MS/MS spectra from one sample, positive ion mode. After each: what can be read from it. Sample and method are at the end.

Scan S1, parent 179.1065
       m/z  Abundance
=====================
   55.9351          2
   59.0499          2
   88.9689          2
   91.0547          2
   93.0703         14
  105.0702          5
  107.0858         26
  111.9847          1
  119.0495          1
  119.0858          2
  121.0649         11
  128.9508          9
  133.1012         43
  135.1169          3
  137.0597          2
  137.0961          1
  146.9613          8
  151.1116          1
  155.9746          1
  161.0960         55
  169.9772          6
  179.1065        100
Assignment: Ion formula C11H15O2+; adduct and structure open. Estimated probability 1.00. Retention 438 s.
Fragment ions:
  93.0703 C7H9+ (C4H6O2 lost)
  105.0702 C8H9+ (C3H6O2 lost)
  107.0858 C8H11+ (C3H4O2 lost)
  121.0649 C8H9O+ (C3H6O lost)
  133.1012 C10H13+ (CH2O2 lost)
  135.1169 C10H15+ (CO2 lost)
  137.0597 C8H9O2+ (C3H6 lost)
  161.0960 C11H13O+ (H2O lost)
  179.1065 C11H15O2+ precursor

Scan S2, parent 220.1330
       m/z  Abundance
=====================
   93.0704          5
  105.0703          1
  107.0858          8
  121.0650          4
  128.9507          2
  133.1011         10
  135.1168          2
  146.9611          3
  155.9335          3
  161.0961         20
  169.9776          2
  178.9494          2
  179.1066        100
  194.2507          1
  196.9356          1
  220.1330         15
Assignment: Ion formula C13H18NO2+; adduct and structure open. Estimated probability 0.99. Retention 438 s.
Fragment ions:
  93.0704 C7H9+ (C6H9NO2 lost)
  107.0858 C8H11+ (C5H7NO2 lost)
  121.0650 C8H9O+ (C5H9NO lost)
  133.1011 C10H13+ (C3H5NO2 lost)
  161.0961 C11H13O+ (C2H5NO lost)
  179.1066 C11H15O2+ (C2H3N lost)
  220.1330 C13H18NO2+ precursor

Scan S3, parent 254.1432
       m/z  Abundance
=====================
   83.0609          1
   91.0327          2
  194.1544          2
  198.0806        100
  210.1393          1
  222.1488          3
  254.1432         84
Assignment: Irgarol, CSc1nc(NC2CC2)nc(NC(C)(C)C)n1; C11H19N5S, [M+H]+. No standard was run. Likely class: Triazines. Estimated probability 0.92. Retention 445 s.
Fragment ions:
  198.0806 C7H12N5S+ (C4H8 lost)
  254.1432 C11H20N5S+ precursor
Possible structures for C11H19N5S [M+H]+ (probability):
  Irgarol, CSc1nc(NC2CC2)nc(NC(C)(C)C)n1, p=92%
  none of these, p=8%

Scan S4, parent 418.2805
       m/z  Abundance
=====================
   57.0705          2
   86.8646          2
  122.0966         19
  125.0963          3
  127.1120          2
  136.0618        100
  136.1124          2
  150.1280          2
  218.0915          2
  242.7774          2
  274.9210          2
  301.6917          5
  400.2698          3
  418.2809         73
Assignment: C22H36N5O3+; most likely C22H35N5O3 as [M+H]+. No structure assigned. Likely class: Imidazopyrimidines. Estimated probability 0.94. Retention 448 s.
Fragment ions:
  122.0966 C8H12N+
  136.0618 C5H6N5+
  418.2809 C22H36N5O3+ precursor
Possible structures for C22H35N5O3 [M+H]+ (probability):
  O=C(O)CCCCCCCCCCCCCCCC(=O)Nc1ncnc2nc[nH]c12 (in silico), p=15%
  CCCCCCCCCCCC(=O)Nc1ncnc2c1ncn2C1CCC(CO)O1, p=5%
  none of these, p=80%

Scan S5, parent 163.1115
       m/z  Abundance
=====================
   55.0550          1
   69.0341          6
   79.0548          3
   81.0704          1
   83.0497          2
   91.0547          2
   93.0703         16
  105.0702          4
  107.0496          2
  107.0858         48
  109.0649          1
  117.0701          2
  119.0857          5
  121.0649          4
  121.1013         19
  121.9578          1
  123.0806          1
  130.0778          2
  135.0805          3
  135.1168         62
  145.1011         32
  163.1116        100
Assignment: Ion formula C11H15O+; adduct and structure open. Estimated probability 1.00. Retention 451 s.
Fragment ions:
  69.0341 C4H5O+ (C7H10 lost)
  79.0548 C6H7+ (C5H8O lost)
  93.0703 C7H9+ (C4H6O lost)
  105.0702 C8H9+ (C3H6O lost)
  107.0858 C8H11+ (C3H4O lost)
  119.0857 C9H11+ (C2H4O lost)
  121.0649 C8H9O+ (C3H6 lost)
  121.1013 C9H13+ (C2H2O lost)
  135.0805 C9H11O+ (C2H4 lost)
  135.1168 C10H15+ (CO lost)
  145.1011 C11H13+ (H2O lost)
  163.1116 C11H15O+ precursor

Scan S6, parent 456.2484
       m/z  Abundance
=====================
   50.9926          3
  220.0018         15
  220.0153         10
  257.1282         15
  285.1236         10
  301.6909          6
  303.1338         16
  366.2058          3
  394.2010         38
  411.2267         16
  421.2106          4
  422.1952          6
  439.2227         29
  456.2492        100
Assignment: Ion formula C25H34N3O5+; adduct and structure open. Estimated probability 0.97. Retention 452 s.
Fragment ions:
  257.1282 C15H17N2O2+ (C10H17NO3 lost)
  285.1236 C16H17N2O3+ (C9H17NO2 lost)
  303.1338 C16H19N2O4+ (C9H15NO lost)
  394.2010 C24H28NO4+ (CH6N2O lost)
  439.2227 C25H31N2O5+ (NH3 lost)
  456.2492 C25H34N3O5+ precursor

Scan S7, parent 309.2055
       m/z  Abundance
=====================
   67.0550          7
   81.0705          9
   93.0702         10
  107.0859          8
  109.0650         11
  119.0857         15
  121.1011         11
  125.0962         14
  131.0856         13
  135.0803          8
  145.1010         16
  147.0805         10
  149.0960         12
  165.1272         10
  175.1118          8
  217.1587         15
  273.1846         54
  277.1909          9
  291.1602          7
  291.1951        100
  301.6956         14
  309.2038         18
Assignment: Ion formula C18H29O4+; adduct and structure open. Estimated probability 1.00. Retention 467 s.
Fragment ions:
  67.0550 C5H7+
  81.0705 C6H9+
  93.0702 C7H9+
  107.0859 C8H11+
  109.0650 C7H9O+
  119.0857 C9H11+ (C9H18O4 lost)
  121.1011 C9H13+ (C9H16O4 lost)
  125.0962 C8H13O+ (C10H16O3 lost)
  131.0856 C10H11+ (C8H18O4 lost)
  135.0803 C9H11O+ (C9H18O3 lost)
  145.1010 C11H13+ (C7H16O4 lost)
  147.0805 C10H11O+ (C8H18O3 lost)
  149.0960 C10H13O+ (C8H16O3 lost)
  165.1272 C11H17O+ (C7H12O3 lost)
  175.1118 C12H15O+ (C6H14O3 lost)
  217.1587 C15H21O+ (C3H8O3 lost)
  273.1846 C18H25O2+ (2 H2O lost)
  291.1951 C18H27O3+ (H2O lost)
  309.2038 C18H29O4+ precursor

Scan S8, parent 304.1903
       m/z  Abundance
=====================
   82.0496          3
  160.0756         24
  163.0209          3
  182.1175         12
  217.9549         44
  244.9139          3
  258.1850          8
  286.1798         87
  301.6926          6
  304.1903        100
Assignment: Ion formula C18H26NO3+; adduct and structure open. Estimated probability 0.95. Retention 467 s.
Fragment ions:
  160.0756 C10H10NO+ (C8H16O2 lost)
  182.1175 C10H16NO2+ (C8H10O lost)
  258.1850 C17H24NO+ (CH2O2 lost)
  286.1798 C18H24NO2+ (H2O lost)
  304.1903 C18H26NO3+ precursor

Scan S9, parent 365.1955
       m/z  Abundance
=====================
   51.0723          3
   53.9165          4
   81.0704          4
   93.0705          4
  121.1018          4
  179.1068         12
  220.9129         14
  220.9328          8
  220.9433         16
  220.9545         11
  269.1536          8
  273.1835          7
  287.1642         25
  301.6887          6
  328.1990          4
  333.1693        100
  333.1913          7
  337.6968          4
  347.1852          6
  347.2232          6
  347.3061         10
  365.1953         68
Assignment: Ion formula C20H29O6+; adduct and structure open. Estimated probability 0.98. Retention 468 s.
Fragment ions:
  179.1068 C11H15O2+ (C9H14O4 lost)
  269.1536 C18H21O2+ (C2H8O4 lost)
  287.1642 C18H23O3+ (C2H6O3 lost)
  333.1693 C19H25O5+ (CH4O lost)
  347.1852 C20H27O5+ (H2O lost)
  365.1953 C20H29O6+ precursor
Possible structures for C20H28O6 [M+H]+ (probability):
  COC(=O)C1(C)CCCC2(C)C(CCC3=CC(=O)OC3)OC(=O)CCC12, p=17%
  none of these, p=83%

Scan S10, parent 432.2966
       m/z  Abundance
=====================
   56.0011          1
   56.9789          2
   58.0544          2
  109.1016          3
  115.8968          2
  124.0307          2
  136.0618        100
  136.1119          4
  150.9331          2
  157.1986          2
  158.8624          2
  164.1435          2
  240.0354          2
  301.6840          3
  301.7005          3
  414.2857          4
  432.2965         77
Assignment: C23H38N5O3+; most likely C23H37N5O3 as [M+H]+. No structure assigned. Likely class: Imidazopyrimidines. Estimated probability 0.96. Retention 472 s.
Fragment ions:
  136.0618 C5H6N5+
  432.2965 C23H38N5O3+ precursor
Possible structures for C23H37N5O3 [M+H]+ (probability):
  O=C(O)CCCCCCCCCCCCCCCCC(=O)Nc1ncnc2nc[nH]c12 (in silico), p=14%
  9-(6-aminopurin-9-yl)-8-oxooctadecanoic acid, CCCCCCCCCC(C(=O)CCCCCCC(=O)O)n1cnc2c(N)ncnc21, p=4%
  10-(6-aminopurin-9-yl)-8-oxooctadecanoic acid, CCCCCCCCC(CC(=O)CCCCCCC(=O)O)n1cnc2c(N)ncnc21, p=3%
  none of these, p=79%

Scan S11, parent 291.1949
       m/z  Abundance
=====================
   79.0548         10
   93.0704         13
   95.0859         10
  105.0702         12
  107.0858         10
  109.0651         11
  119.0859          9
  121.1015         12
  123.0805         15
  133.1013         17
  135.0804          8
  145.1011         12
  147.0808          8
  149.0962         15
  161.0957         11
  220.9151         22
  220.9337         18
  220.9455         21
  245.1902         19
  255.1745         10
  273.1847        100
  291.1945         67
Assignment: Ion formula C18H27O3+; adduct and structure open. Estimated probability 1.00. Retention 474 s.
Fragment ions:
  79.0548 C6H7+
  93.0704 C7H9+ (C11H18O3 lost)
  95.0859 C7H11+ (C11H16O3 lost)
  105.0702 C8H9+ (C10H18O3 lost)
  107.0858 C8H11+ (C10H16O3 lost)
  109.0651 C7H9O+ (C11H18O2 lost)
  119.0859 C9H11+ (C9H16O3 lost)
  121.1015 C9H13+ (C9H14O3 lost)
  123.0805 C8H11O+ (C10H16O2 lost)
  133.1013 C10H13+ (C8H14O3 lost)
  135.0804 C9H11O+ (C9H16O2 lost)
  145.1011 C11H13+ (C7H14O3 lost)
  147.0808 C10H11O+ (C8H16O2 lost)
  149.0962 C10H13O+ (C8H14O2 lost)
  161.0957 C11H13O+ (C7H14O2 lost)
  245.1902 C17H25O+ (CH2O2 lost)
  255.1745 C18H23O+ (2 H2O lost)
  273.1847 C18H25O2+ (H2O lost)
  291.1945 C18H27O3+ precursor

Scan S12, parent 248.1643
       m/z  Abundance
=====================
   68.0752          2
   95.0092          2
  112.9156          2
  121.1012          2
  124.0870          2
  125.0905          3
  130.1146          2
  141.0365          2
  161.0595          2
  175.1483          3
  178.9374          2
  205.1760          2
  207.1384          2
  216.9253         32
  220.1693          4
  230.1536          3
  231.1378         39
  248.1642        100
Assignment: Ion formula C15H22NO2+; adduct and structure open. Estimated probability 0.99. Retention 480 s.
Fragment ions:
  121.1012 C9H13+ (C6H9NO2 lost)
  161.0595 C10H9O2+ (C5H13N lost)
  175.1483 C13H19+ (C2H3NO2 lost)
  207.1384 C13H19O2+ (C2H3N lost)
  220.1693 C14H22NO+ (CO lost)
  230.1536 C15H20NO+ (H2O lost)
  231.1378 C15H19O2+ (NH3 lost)
  248.1642 C15H22NO2+ precursor

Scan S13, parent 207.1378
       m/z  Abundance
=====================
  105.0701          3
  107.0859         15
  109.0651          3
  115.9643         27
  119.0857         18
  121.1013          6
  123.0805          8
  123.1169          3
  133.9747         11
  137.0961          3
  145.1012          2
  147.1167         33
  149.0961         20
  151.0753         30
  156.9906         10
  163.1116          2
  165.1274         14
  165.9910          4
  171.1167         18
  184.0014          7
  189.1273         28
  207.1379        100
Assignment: Ion formula C13H19O2+; adduct and structure open. Estimated probability 0.99. Retention 482 s.
Fragment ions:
  105.0701 C8H9+ (C5H10O2 lost)
  107.0859 C8H11+ (C5H8O2 lost)
  109.0651 C7H9O+ (C6H10O lost)
  119.0857 C9H11+ (C4H8O2 lost)
  121.1013 C9H13+ (C4H6O2 lost)
  123.0805 C8H11O+ (C5H8O lost)
  123.1169 C9H15+ (C4H4O2 lost)
  137.0961 C9H13O+ (C4H6O lost)
  145.1012 C11H13+ (C2H6O2 lost)
  147.1167 C11H15+ (C2H4O2 lost)
  149.0961 C10H13O+ (C3H6O lost)
  151.0753 C9H11O2+ (C4H8 lost)
  163.1116 C11H15O+ (C2H4O lost)
  165.1274 C11H17O+ (C2H2O lost)
  171.1167 C13H15+ (2 H2O lost)
  189.1273 C13H17O+ (H2O lost)
  207.1379 C13H19O2+ precursor

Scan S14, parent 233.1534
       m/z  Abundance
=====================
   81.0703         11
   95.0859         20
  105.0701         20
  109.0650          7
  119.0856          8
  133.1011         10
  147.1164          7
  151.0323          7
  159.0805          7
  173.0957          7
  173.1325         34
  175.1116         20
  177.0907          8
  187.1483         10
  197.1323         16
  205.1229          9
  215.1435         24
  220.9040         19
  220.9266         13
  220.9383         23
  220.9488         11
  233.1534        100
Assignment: Ion formula C15H21O2+; adduct and structure open. Estimated probability 1.00. Retention 487 s.
Fragment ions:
  81.0703 C6H9+ (C9H12O2 lost)
  95.0859 C7H11+ (C8H10O2 lost)
  105.0701 C8H9+ (C7H12O2 lost)
  109.0650 C7H9O+ (C8H12O lost)
  119.0856 C9H11+ (C6H10O2 lost)
  133.1011 C10H13+ (C5H8O2 lost)
  147.1164 C11H15+ (C4H6O2 lost)
  159.0805 C11H11O+ (C4H10O lost)
  173.0957 C12H13O+ (C3H8O lost)
  173.1325 C13H17+ (C2H4O2 lost)
  175.1116 C12H15O+ (C3H6O lost)
  177.0907 C11H13O2+ (C4H8 lost)
  187.1483 C14H19+ (CH2O2 lost)
  197.1323 C15H17+ (2 H2O lost)
  205.1229 C13H17O2+ (C2H4 lost)
  215.1435 C15H19O+ (H2O lost)
  233.1534 C15H21O2+ precursor

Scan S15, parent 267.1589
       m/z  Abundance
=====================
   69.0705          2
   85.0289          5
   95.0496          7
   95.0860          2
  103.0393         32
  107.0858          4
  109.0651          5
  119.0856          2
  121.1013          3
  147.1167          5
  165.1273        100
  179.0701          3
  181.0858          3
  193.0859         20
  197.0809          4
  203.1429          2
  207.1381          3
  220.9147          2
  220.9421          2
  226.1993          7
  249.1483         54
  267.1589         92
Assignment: Ion formula C15H23O4+; adduct and structure open. Estimated probability 1.00. Retention 490 s.
Fragment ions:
  85.0289 C4H5O2+ (C11H18O2 lost)
  95.0496 C6H7O+ (C9H16O3 lost)
  103.0393 C4H7O3+ (C11H16O lost)
  107.0858 C8H11+ (C7H12O4 lost)
  109.0651 C7H9O+ (C8H14O3 lost)
  147.1167 C11H15+ (C4H8O4 lost)
  165.1273 C11H17O+ (C4H6O3 lost)
  193.0859 C11H13O3+ (C4H10O lost)
  249.1483 C15H21O3+ (H2O lost)
  267.1589 C15H23O4+ precursor

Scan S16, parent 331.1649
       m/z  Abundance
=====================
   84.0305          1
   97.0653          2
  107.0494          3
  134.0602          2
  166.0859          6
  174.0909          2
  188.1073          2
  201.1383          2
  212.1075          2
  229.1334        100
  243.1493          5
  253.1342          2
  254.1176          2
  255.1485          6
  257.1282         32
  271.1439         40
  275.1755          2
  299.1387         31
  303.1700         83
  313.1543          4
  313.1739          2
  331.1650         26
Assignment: C18H23N2O4+; most likely C18H22N2O4 as [M+H]+. No structure assigned. Estimated probability 0.87. Retention 491 s.
Fragment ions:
  166.0859 C9H12NO2+ (C9H11NO2 lost)
  229.1334 C14H17N2O+ (C4H6O3 lost)
  243.1493 C15H19N2O+ (C3H4O3 lost)
  257.1282 C15H17N2O2+ (C3H6O2 lost)
  271.1439 C16H19N2O2+ (C2H4O2 lost)
  299.1387 C17H19N2O3+ (CH4O lost)
  303.1700 C17H23N2O3+ (CO lost)
  331.1650 C18H23N2O4+ precursor
Possible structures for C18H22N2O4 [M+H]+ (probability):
  CCC1=C(C)C(=O)NC1=Cc1[nH]c(C=O)c(CCC(=O)OC)c1C, p=30%
  CCC1=C(C)C(=Cc2[nH]c(C=O)c(CCC(=O)OC)c2C)NC1=O, p=5%
  none of these, p=65%

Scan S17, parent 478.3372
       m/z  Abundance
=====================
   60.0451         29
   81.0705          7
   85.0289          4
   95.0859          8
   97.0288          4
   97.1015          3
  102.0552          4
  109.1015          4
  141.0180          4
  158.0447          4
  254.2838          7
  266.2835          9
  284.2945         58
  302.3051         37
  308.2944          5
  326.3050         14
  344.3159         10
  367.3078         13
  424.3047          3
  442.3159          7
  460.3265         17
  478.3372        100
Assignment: C24H48NO8+; most likely C24H47NO8 as [M+H]+. No structure assigned. Estimated probability 0.96. Retention 497 s.
Fragment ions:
  60.0451 C2H6NO+
  81.0705 C6H9+
  85.0289 C4H5O2+
  95.0859 C7H11+
  97.0288 C5H5O2+
  97.1015 C7H13+
  102.0552 C4H8NO2+
  109.1015 C8H13+
  141.0180 C6H5O4+
  158.0447 C6H8NO4+
  254.2838 C17H36N+
  284.2945 C18H38NO+ (C6H10O7 lost)
  302.3051 C18H40NO2+ (C6H8O6 lost)
  308.2944 C20H38NO+ (C4H10O7 lost)
  326.3050 C20H40NO2+ (C4H8O6 lost)
  344.3159 C20H42NO3+ (C4H6O5 lost)
  442.3159 C24H44NO6+ (2 H2O lost)
  460.3265 C24H46NO7+ (H2O lost)
  478.3372 C24H48NO8+ precursor

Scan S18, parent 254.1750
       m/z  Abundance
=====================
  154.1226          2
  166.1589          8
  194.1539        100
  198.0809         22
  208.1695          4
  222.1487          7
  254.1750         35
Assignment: Ion formula C14H24NO3+; adduct and structure open. Estimated probability 1.00. Retention 499 s.
Fragment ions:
  166.1589 C11H20N+ (C3H4O3 lost)
  194.1539 C12H20NO+ (C2H4O2 lost)
  208.1695 C13H22NO+ (CH2O2 lost)
  222.1487 C13H20NO2+ (CH4O lost)
  254.1750 C14H24NO3+ precursor

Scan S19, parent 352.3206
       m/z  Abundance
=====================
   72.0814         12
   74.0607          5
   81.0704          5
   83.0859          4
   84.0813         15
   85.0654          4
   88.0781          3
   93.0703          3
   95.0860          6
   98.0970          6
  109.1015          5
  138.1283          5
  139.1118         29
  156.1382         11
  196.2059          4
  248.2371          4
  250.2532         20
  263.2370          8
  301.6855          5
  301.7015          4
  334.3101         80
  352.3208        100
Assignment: Ion formula C22H42NO2+; adduct and structure open. Estimated probability 0.99. Retention 501 s.
Fragment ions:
  72.0814 C4H10N+
  74.0607 C3H8NO+
  81.0704 C6H9+
  83.0859 C6H11+
  84.0813 C5H10N+
  85.0654 C5H9O+
  95.0860 C7H11+
  98.0970 C6H12N+
  109.1015 C8H13+
  138.1283 C9H16N+
  139.1118 C9H15O+
  156.1382 C9H18NO+ (C13H24O lost)
  196.2059 C13H26N+ (C9H16O2 lost)
  248.2371 C17H30N+ (C5H12O2 lost)
  250.2532 C17H32N+ (C5H10O2 lost)
  263.2370 C18H31O+ (C4H11NO lost)
  334.3101 C22H40NO+ (H2O lost)
  352.3208 C22H42NO2+ precursor

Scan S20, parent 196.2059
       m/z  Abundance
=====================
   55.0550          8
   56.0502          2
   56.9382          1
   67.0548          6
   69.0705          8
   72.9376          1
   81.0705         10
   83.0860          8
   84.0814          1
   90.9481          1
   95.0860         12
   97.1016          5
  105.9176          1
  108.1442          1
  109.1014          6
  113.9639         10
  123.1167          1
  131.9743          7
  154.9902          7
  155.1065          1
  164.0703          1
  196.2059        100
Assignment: Ion formula C13H26N+; adduct and structure open. Estimated probability 1.00. Retention 502 s.
Fragment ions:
  55.0550 C4H7+ (C9H19N lost)
  56.0502 C3H6N+ (C10H20 lost)
  67.0548 C5H7+ (C8H19N lost)
  69.0705 C5H9+ (C8H17N lost)
  81.0705 C6H9+ (C7H17N lost)
  83.0860 C6H11+ (C7H15N lost)
  84.0814 C5H10N+ (C8H16 lost)
  95.0860 C7H11+ (C6H15N lost)
  97.1016 C7H13+ (C6H13N lost)
  109.1014 C8H13+ (C5H13N lost)
  123.1167 C9H15+ (C4H11N lost)
  196.2059 C13H26N+ precursor

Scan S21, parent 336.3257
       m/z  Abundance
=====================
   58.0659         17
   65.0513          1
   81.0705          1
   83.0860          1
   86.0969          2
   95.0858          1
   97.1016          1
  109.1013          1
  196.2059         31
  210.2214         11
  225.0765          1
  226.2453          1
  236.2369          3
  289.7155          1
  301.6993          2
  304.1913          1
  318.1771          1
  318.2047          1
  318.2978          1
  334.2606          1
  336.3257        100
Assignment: Ion formula C22H42NO+; adduct and structure open. Estimated probability 0.94. Retention 503 s.
Fragment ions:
  58.0659 C3H8N+
  86.0969 C5H12N+
  97.1016 C7H13+
  196.2059 C13H26N+ (C9H16O lost)
  210.2214 C14H28N+ (C8H14O lost)
  236.2369 C16H30N+ (C6H12O lost)
  336.3257 C22H42NO+ precursor

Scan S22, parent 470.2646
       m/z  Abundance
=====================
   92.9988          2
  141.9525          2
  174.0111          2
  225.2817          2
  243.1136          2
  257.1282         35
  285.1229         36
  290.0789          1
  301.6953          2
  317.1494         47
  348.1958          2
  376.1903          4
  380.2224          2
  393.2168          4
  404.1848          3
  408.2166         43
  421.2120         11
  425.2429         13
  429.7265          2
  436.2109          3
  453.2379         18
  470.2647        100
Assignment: Ion formula C26H36N3O5+; adduct and structure open. Estimated probability 0.92. Retention 506 s.
Fragment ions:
  257.1282 C15H17N2O2+
  285.1229 C16H17N2O3+ (C10H19NO2 lost)
  317.1494 C17H21N2O4+ (C9H15NO lost)
  348.1958 C23H26NO2+ (C3H10N2O3 lost)
  376.1903 C24H26NO3+ (C2H10N2O2 lost)
  393.2168 C24H29N2O3+ (C2H7NO2 lost)
  408.2166 C25H30NO4+ (CH6N2O lost)
  421.2120 C25H29N2O4+ (CH7NO lost)
  470.2647 C26H36N3O5+ precursor

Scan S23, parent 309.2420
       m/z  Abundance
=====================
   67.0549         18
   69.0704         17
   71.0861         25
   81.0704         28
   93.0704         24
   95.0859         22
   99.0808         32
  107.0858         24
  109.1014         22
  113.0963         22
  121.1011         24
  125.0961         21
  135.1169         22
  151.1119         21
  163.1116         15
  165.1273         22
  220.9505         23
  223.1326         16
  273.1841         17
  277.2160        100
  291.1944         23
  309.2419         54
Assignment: Ion formula C19H33O3+; adduct and structure open. Estimated probability 1.00. Retention 508 s.
Fragment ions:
  67.0549 C5H7+
  69.0704 C5H9+
  71.0861 C5H11+
  81.0704 C6H9+
  93.0704 C7H9+
  95.0859 C7H11+
  99.0808 C6H11O+
  107.0858 C8H11+
  109.1014 C8H13+
  113.0963 C7H13O+ (C12H20O2 lost)
  121.1011 C9H13+ (C10H20O3 lost)
  125.0961 C8H13O+ (C11H20O2 lost)
  135.1169 C10H15+ (C9H18O3 lost)
  151.1119 C10H15O+ (C9H18O2 lost)
  163.1116 C11H15O+ (C8H18O2 lost)
  165.1273 C11H17O+ (C8H16O2 lost)
  223.1326 C13H19O3+ (C6H14 lost)
  277.2160 C18H29O2+ (CH4O lost)
  309.2419 C19H33O3+ precursor

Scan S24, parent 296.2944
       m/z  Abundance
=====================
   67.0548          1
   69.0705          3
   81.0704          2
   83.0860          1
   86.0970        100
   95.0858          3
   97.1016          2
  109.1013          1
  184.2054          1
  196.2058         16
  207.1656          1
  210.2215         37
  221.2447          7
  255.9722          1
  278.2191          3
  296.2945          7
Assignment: C19H38NO+; most likely C19H37NO as [M+H]+. No structure assigned. Estimated probability 0.78. Retention 508 s.
Fragment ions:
  86.0970 C5H12N+
  196.2058 C13H26N+ (C6H12O lost)
  210.2215 C14H28N+ (C5H10O lost)
  296.2945 C19H38NO+ precursor

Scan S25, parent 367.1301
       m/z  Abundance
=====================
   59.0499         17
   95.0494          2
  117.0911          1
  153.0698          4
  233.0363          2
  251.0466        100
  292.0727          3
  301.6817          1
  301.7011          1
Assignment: C18H24O6P+; most likely C18H23O6P as [M+H]+. No structure assigned. Likely class: Organic phosphoric acids and derivatives. Estimated probability 0.98. Retention 509 s.
Fragment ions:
  59.0499 C3H7O+
  251.0466 C12H12O4P+ (C6H12O2 lost)

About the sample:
Study organism: Synechococcus and Environmental
MS platform: Q-Exactive HF
Study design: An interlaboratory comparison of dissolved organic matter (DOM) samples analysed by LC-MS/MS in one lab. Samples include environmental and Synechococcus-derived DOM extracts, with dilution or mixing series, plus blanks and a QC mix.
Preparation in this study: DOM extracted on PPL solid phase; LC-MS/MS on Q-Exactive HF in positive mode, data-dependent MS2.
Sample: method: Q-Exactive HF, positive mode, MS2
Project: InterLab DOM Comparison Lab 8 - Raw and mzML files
